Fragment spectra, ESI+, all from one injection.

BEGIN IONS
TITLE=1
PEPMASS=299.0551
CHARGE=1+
91.055 4
119.050 6
123.008 6
145.029 9 C9H5O2+
147.046 5
151.003 5
180.005 4
181.013 30 C8H5O5+
224.047 6
225.055 6 C14H9O3+ (C2H2O3 lost)
241.049 5 C14H9O4+ (C2H2O2 lost)
243.065 4 C14H11O4+ (C2O2 lost)
253.050 6 C15H9O4+ (CH2O2 lost)
254.055 7
269.045 6 C15H9O5+ (CH2O lost)
271.063 5
281.044 4 C16H9O5+ (H2O lost)
282.052 72 C16H10O5+•
283.056 24
297.076 71
299.055 100 C16H11O6+ (precursor)
END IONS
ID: Ion C16H11O6+, likely [M+H]+ of C16H10O6; structure open. Confidence 0.98. Observed at 531 s.
Ranked candidates for C16H10O6 [M+H]+: Irisone B, O=c1c(-c2ccccc2O)coc2cc3c(c(O)c12)OCO3: 27% | Irilone, O=c1c(-c2ccc(O)cc2)coc2cc3c(c(O)c12)OCO3: 10% | O=c1cc(-c2ccccc2O)oc2cc3c(c(O)c12)OCO3 (in silico): 6% | other: 57%

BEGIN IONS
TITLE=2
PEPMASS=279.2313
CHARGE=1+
79.054 16 C6H7+
81.069 39 C6H9+
91.054 15 C7H7+
93.070 57 C7H9+
95.085 43 C7H11+
99.080 12 C6H11O+
105.070 27 C8H9+
107.085 55 C8H11+
109.101 36 C8H13+
119.085 48 C9H11+
121.101 87 C9H13+
123.116 15 C9H15+
131.086 12 C10H11+
133.101 36 C10H13+
135.116 40 C10H15+
139.111 17 C9H15O+
145.101 15 C11H13+
147.116 21 C11H15+
149.132 11 C11H17+
153.127 29 C10H17O+
159.116 26
161.132 13 C12H17+
163.148 12 C12H19+
168.097 12
173.132 29
175.148 56 C13H19+
179.106 12 C11H15O2+
187.148 24
201.163 16 C15H21+ (C3H10O2 lost)
203.179 28 C15H23+ (C3H8O2 lost)
235.169 19 C15H23O2+ (C3H8 lost)
243.210 100 C18H27+ (2 H2O lost)
244.213 18
261.221 58 C18H29O+ (H2O lost)
277.178 29
279.231 51 C18H31O2+ (precursor)
END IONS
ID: Ion formula C18H31O2+; adduct and structure open. Confidence 1.00. Observed at 725 s.

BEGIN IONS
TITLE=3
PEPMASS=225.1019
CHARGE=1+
91.054 28 C7H7+
167.061 3 C11H7N2+ (C3H6O lost)
169.076 27 C11H9N2+ (C3H4O lost)
179.060 7 C12H7N2+ (C2H6O lost)
206.084 48 C14H10N2+•
207.055 9
207.091 37 C14H11N2+ (H2O lost)
208.095 5
225.103 100 C14H13N2O+ (precursor)
END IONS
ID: Ion formula C14H13N2O+; adduct and structure open. Confidence 1.00. Observed at 538 s.

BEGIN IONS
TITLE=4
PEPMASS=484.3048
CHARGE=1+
81.070 9 C6H9+
93.070 11 C7H9+
95.085 6 C7H11+
99.045 5 C5H7O2+
101.060 6 C5H9O2+
105.070 8 C8H9+
106.065 22 C7H8N+
107.086 9 C8H11+
109.101 4 C8H13+
118.065 5 C8H8N+
119.086 8 C9H11+
121.101 7 C9H13+
123.080 8 C8H11O+
125.060 14 C7H9O2+
133.101 18 C10H13+
134.060 85 C8H8NO+
135.064 8
135.117 4 C10H15+
137.096 11 C9H13O+
146.097 5
147.117 9 C11H15+
148.075 5 C9H10NO+
150.055 100 C8H8NO2+
151.058 5
160.113 6 C11H14N+
165.091 20 C10H13O2+
174.091 7 C11H12NO+
183.101 77 C10H15O3+
184.106 8
190.086 6 C11H12NO2+
284.201 12 C19H26NO+
448.285 18 C29H38NO3+ (2 H2O lost)
449.289 6
466.296 98 C29H40NO4+ (H2O lost)
467.299 28
468.302 4
END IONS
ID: Ion formula C29H42NO5+; adduct and structure open. Confidence 0.95. Observed at 692 s.

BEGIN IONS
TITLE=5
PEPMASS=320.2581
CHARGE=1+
81.069 6 C6H9+
84.081 9 C5H10N+
91.054 5 C7H7+
93.069 13 C7H9+
95.085 8 C7H11+
105.069 9 C8H9+
107.085 15 C8H11+
109.100 5
119.085 8 C9H11+
121.101 11 C9H13+
133.101 6 C10H13+
135.116 19 C10H15+
147.116 6 C11H15+
320.258 100 C20H34NO2+ (precursor)
END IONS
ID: Ion formula C20H34NO2+; adduct and structure open. Confidence 1.00. Observed at 725 s.

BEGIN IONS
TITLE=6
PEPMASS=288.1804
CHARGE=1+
84.045 5 C4H6NO+
102.055 100 C4H8NO2+
103.057 5
127.112 7 C8H15O+
144.066 29 C6H10NO3+
162.076 32 C6H12NO4+
199.085 6
245.092 8
END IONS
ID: Ion C14H26NO5+, likely [M+H]+ of C14H25NO5; structure open. Confidence 0.92. Observed at 544 s.

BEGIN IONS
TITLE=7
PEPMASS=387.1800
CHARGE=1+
105.070 100 C8H9+
106.073 10
119.050 5 C8H7O+
121.065 11 C8H9O+
END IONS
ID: Ion C22H27O6+, likely [M+H]+ of C22H26O6; structure open. Confidence 0.93. Observed at 560 s.
Ranked candidates for C22H26O6 [M+H]+: Cc1ccc(C2OC3COC(c4ccc(C)cc4)OC3C(C(O)CO)O2)cc1: 51% | Cc1ccc(C2OCC(C3OC(c4ccc(C)cc4)OC3C(O)CO)O2)cc1: 5% | Cc1ccc(C2OCC(C(O)C(O)C3COC(c4ccc(C)cc4)O3)O2)cc1: 4% | other: 40%

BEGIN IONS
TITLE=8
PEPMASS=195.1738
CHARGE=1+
70.064 7
72.080 4
79.054 13 C6H7+
83.049 13 C5H7O+
91.054 4 C7H7+
93.069 3 C7H9+
95.086 3 C7H11+
97.064 77 C6H9O+ (C7H14 lost)
98.064 11
124.111 4
154.074 5
193.159 3
195.174 100 C13H23O+ (precursor)
END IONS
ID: Ion C13H23O+, likely [M+H]+ of C13H22O; structure open. Confidence 0.90. Observed at 705 s.

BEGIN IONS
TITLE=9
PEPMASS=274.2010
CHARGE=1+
84.045 6 C4H6NO+
85.101 5 C6H13+
87.044 10 C4H7O2+
95.086 7 C7H11+
102.055 100 C4H8NO2+
120.066 62 C4H10NO3+
155.143 12 C10H19O+
274.202 11 C14H28NO4+ (precursor)
END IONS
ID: Ion C14H28NO4+, likely [M+H]+ of C14H27NO4; structure open. Confidence 0.99. Observed at 569 s.

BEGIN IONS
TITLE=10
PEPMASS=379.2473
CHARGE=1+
81.070 14 C6H9+
93.070 8 C7H9+
95.049 10 C6H7O+
99.043 4 C5H7O2+
105.070 9 C8H9+
107.085 13 C8H11+
109.065 22 C7H9O+
109.101 14 C8H13+
119.085 7 C9H11+
121.101 9 C9H13+
123.080 5 C8H11O+
123.117 5 C9H15+
127.075 4 C7H11O2+
133.101 21 C10H13+
135.116 5 C10H15+
145.101 9 C11H13+
147.117 13 C11H15+
149.097 5
151.112 100 C10H15O+
152.116 12
161.096 5 C11H13O+
163.113 5
173.132 5 C13H17+
179.107 70 C11H15O2+
180.110 7
215.143 8 C15H19O+
233.153 21 C15H21O2+
251.164 7 C15H23O3+
307.205 5 C22H27O+ (H8O4 lost)
325.217 28 C22H29O2+ (3 H2O lost)
326.219 6
343.227 29 C22H31O3+ (2 H2O lost)
344.230 8
361.237 11 C22H33O4+ (H2O lost)
END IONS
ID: Ion formula C22H35O5+; adduct and structure open. Confidence 1.00. Observed at 612 s.

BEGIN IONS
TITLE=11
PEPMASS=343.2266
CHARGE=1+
81.070 22 C6H9+
93.069 14 C7H9+
95.049 15 C6H7O+
95.086 10 C7H11+
105.069 22 C8H9+
107.085 23 C8H11+
109.065 30 C7H9O+
109.101 7 C8H13+
119.085 34 C9H11+
121.101 10 C9H13+
123.080 10 C8H11O+
131.085 14 C10H11+
133.101 31 C10H13+
135.081 7 C9H11O+
145.101 20 C11H13+
147.117 15 C11H15+
149.096 10 C10H13O+
151.112 100 C10H15O+
152.116 13
159.117 9 C12H15+
161.096 14 C11H13O+
163.111 12 C11H15O+
171.116 8 C13H15+
173.132 28 C13H17+
175.112 10 C12H15O+
179.107 62 C11H15O2+
180.111 7
193.123 10
197.132 12 C15H17+
215.143 15 C15H19O+
233.153 47 C15H21O2+
234.157 8
307.207 9
325.216 34 C22H29O2+ (H2O lost)
326.219 10
343.226 44 C22H31O3+ (precursor)
END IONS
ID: Ion formula C22H31O3+; adduct and structure open. Confidence 1.00. May be an in-source fragment of scan 10. Observed at 612 s.

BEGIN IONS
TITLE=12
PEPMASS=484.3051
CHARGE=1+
79.054 5 C6H7+
81.070 29 C6H9+
85.065 16 C5H9O+
93.070 10 C7H9+
95.085 11 C7H11+
106.065 5 C7H8N+
107.085 8 C8H11+
109.064 10 C7H9O+
118.064 7 C8H8N+
119.085 4 C9H11+
121.101 5 C9H13+
127.075 15 C7H11O2+
133.101 5 C10H13+
134.060 9 C8H8NO+
135.117 13 C10H15+
150.055 100 C8H8NO2+
151.058 8
159.116 8 C12H15+
162.055 7 C9H8NO2+
172.074 5
174.055 5 C10H8NO2+
188.070 18 C11H10NO2+
190.086 5 C11H12NO2+
202.086 13 C12H12NO2+
204.102 4 C12H14NO2+
214.086 4 C13H12NO2+
216.100 5
272.165 11 C17H22NO2+
284.164 5 C18H22NO2+
430.274 27 C29H36NO2+ (3 H2O lost)
431.277 9
448.284 42 C29H38NO3+ (2 H2O lost)
449.288 13
466.295 43 C29H40NO4+ (H2O lost)
467.298 12
484.305 17 C29H42NO5+ (precursor)
END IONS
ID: Ion formula C29H42NO5+; adduct and structure open. Confidence 0.99. Observed at 729 s.

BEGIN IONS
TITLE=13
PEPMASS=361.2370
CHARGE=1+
81.070 12 C6H9+
85.065 14 C5H9O+
91.054 10 C7H7+
93.070 18 C7H9+
95.049 10 C6H7O+
95.085 15 C7H11+
99.044 18 C5H7O2+
101.059 26 C5H9O2+
105.070 21 C8H9+
107.085 56 C8H11+
109.101 9 C8H13+
111.080 12 C7H11O+
119.085 19 C9H11+
121.101 16 C9H13+
123.116 12 C9H15+
129.055 12 C6H9O3+
133.101 21 C10H13+
135.080 9 C9H11O+
135.117 16 C10H15+
139.075 9 C8H11O2+
145.101 23 C11H13+
147.117 13 C11H15+
151.111 10 C10H15O+
159.117 10 C12H15+
161.096 9 C11H13O+
163.112 20 C11H15O+
173.132 15 C13H17+
183.102 27 C10H15O3+
211.133 13 C12H19O3+
215.143 9 C15H19O+
233.153 53 C15H21O2+
251.164 29 C15H23O3+
325.216 12 C22H29O2+ (2 H2O lost)
343.227 47 C22H31O3+ (H2O lost)
344.231 10
361.237 100 C22H33O4+ (precursor)
END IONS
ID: Ion formula C22H33O4+; adduct and structure open. Confidence 0.99. Observed at 628 s.

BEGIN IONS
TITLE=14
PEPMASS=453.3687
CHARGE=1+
95.086 4 C7H11+
163.147 4 C12H19+
210.185 100 C13H24NO+
211.188 13
227.212 26 C13H27N2O+
435.356 6 C26H47N2O3+ (H2O lost)
453.370 31 C26H49N2O4+ (precursor)
END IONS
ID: Tentative composition C26H49N2O4+. Confidence 0.85. Observed at 605 s.

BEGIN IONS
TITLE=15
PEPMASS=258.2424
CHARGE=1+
83.086 4 C6H11+
212.237 100 C14H30N+ (CH2O2 lost)
213.240 12
258.242 24 C15H32NO2+ (precursor)
END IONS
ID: Ion C15H32NO2+, likely [M+H]+ of C15H31NO2; structure open. Confidence 1.00. Observed at 601 s.
Ranked candidates for C15H31NO2 [M+H]+: 2-aminopentadecanoic acid, CCCCCCCCCCCCCC(N)C(=O)O: 26% | other: 74%

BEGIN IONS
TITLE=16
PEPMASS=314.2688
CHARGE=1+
74.061 6
81.071 6
95.085 7 C7H11+
109.101 4 C8H13+
254.248 74 C16H32NO+ (C2H4O2 lost)
255.252 10
295.058 9
314.269 100 C18H36NO3+ (precursor)
END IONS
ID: Ion formula C18H36NO3+; adduct and structure open. Confidence 0.98. Observed at 582 s.

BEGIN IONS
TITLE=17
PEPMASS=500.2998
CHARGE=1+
81.069 15 C6H9+
93.070 9 C7H9+
95.085 13 C7H11+
105.070 10 C8H9+
106.065 13 C7H8N+
107.085 15 C8H11+
109.101 10 C8H13+
118.066 9 C8H8N+
119.086 17 C9H11+
133.100 17 C10H13+
134.059 23 C8H8NO+
144.044 7 C9H6NO+
144.080 7 C10H10N+
149.096 7 C10H13O+
150.054 100 C8H8NO2+
151.057 10
151.111 17 C10H15O+
159.117 8 C12H15+
162.054 8 C9H8NO2+
172.075 11 C11H10NO+
174.054 7 C10H8NO2+
188.071 24 C11H10NO2+
190.086 8 C11H12NO2+
202.086 14 C12H12NO2+
214.085 9 C13H12NO2+
216.102 9 C13H14NO2+
228.101 6 C14H14NO2+
284.164 9 C18H22NO2+
428.258 12 C29H34NO2+ (H8O4 lost)
446.269 70 C29H36NO3+ (3 H2O lost)
447.271 18
464.278 82 C29H38NO4+ (2 H2O lost)
465.281 26
482.289 48 C29H40NO5+ (H2O lost)
483.290 20
500.297 10 C29H42NO6+ (precursor)
END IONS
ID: Ion formula C29H42NO6+; adduct and structure open. Confidence 0.96. Observed at 615 s.

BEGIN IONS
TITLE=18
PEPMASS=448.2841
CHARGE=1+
81.070 7 C6H9+
93.070 6 C7H9+
105.070 7 C8H9+
106.065 33 C7H8N+
107.086 7 C8H11+
118.066 7 C8H8N+
119.085 9 C9H11+
123.080 6 C8H11O+
133.101 11 C10H13+
134.060 80 C8H8NO+
135.064 5
143.084 6
145.101 12 C11H13+
146.097 7
147.116 8 C11H15+
148.076 5 C9H10NO+
150.055 86 C8H8NO2+
151.058 7
151.112 8 C10H15O+
157.101 8 C12H13+
159.117 8 C12H15+
160.112 7 C11H14N+
174.091 7 C11H12NO+
175.111 5
188.106 9 C12H14NO+
190.085 5 C11H12NO2+
199.148 5 C15H19+
200.106 7 C13H14NO+
202.123 7 C13H16NO+
223.149 6 C17H19+
225.164 6 C17H21+
241.159 9 C17H21O+
256.168 5 C17H22NO+
430.274 58 C29H36NO2+ (H2O lost)
431.277 16
448.284 100 C29H38NO3+ (precursor)
END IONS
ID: Tentative composition C29H38NO3+. Confidence 0.69. Observed at 677 s.

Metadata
Organism: Burkholderia
Instrument: impact
Time: 48 h
Medium: LB
Extract: ethyl acetate
Dataset: Burkholderia trimethoprim LB
